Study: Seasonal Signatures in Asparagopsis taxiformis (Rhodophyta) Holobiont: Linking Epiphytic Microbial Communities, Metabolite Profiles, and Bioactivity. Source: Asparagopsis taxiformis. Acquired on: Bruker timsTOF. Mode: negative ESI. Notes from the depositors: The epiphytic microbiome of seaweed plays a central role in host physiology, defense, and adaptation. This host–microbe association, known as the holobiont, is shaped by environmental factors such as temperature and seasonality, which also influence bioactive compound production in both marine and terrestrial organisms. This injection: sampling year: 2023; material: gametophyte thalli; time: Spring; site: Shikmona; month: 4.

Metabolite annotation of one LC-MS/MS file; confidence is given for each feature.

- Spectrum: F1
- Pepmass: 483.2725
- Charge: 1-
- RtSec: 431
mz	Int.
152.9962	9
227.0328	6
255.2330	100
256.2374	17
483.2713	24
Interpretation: Assigned ions: 255.2330 C16H31O2-, 227.0328 C6H12O7P-, 152.9962 C3H6O5P-. Fragments are those of a lysophosphatidylglycerol. Mass fits LPG 16:0, C22H45O9P, as [M-H]-.

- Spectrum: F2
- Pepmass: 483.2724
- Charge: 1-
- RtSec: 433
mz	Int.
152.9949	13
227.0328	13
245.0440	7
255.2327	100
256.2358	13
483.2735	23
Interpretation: Peaks explained: 255.2327 C16H31O2-, 245.0440 C6H14O8P-, 227.0328 C6H12O7P-, 152.9949 C3H6O5P-. lysophosphatidylglycerol; LPG 16:0; C22H45O9P; [M-H]-. The spectrum gives chain length, not branching or attachment site.

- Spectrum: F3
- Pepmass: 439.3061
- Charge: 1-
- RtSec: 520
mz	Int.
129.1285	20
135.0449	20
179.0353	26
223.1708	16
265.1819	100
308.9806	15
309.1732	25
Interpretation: Peaks explained: 265.1819 C16H25O3-, 179.0353 C9H7O4-, 135.0449 C8H7O2-, 129.1285 C8H17O-. Likely formula C25H44O6 ([M-H]-, ion C25H43O6-).
Structure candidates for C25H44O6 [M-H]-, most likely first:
  0.05 3,4-bis(2-ethylhexoxycarbonyl)cyclohexane-1-carboxylic acid, CCCCC(CC)COC(=O)C1CCC(C(=O)O)CC1C(=O)OCC(CC)CCCC
  0.04 CC(C)CCCCCOC(=O)C1CCCC(C(=O)O)C1C(=O)OCCCCCC(C)C
  0.04 2,6-bis(2-ethylhexoxycarbonyl)cyclohexane-1-carboxylic acid, CCCCC(CC)COC(=O)C1CCCC(C(=O)OCC(CC)CCCC)C1C(=O)O
  0.03 CC(C)CCCCCOC(=O)C1CCC(C(=O)O)CC1C(=O)OCCCCCC(C)C
  0.03 4,6-bis(2-ethylhexoxycarbonyl)hept-6-enoic acid, C=C(CC(CCC(=O)O)C(=O)OCC(CC)CCCC)C(=O)OCC(CC)CCCC
  0.81 not listed

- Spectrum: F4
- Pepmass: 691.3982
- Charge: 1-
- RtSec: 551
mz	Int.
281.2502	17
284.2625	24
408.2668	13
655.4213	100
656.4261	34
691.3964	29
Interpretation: Likely formula C39H60O8 ([M+Cl]-, ion C39H60ClO8-). Class: Benzene and substituted derivatives. This ion alone may not settle the call.

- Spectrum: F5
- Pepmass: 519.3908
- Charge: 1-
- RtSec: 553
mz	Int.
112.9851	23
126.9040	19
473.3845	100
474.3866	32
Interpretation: Ion formula C28H55O8-; adduct and structure open.

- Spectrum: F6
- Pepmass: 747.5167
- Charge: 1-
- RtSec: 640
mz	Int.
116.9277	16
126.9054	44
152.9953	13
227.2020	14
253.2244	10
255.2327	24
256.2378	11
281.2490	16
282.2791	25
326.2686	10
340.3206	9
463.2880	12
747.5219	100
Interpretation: [M-H]- of PG 16:0_18:1, C40H77O10P (rule-based lipid annotation).

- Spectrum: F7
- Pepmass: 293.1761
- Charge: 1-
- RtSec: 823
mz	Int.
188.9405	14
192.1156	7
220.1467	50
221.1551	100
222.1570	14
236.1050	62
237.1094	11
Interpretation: Ion formula C17H25O4-; adduct and structure open.
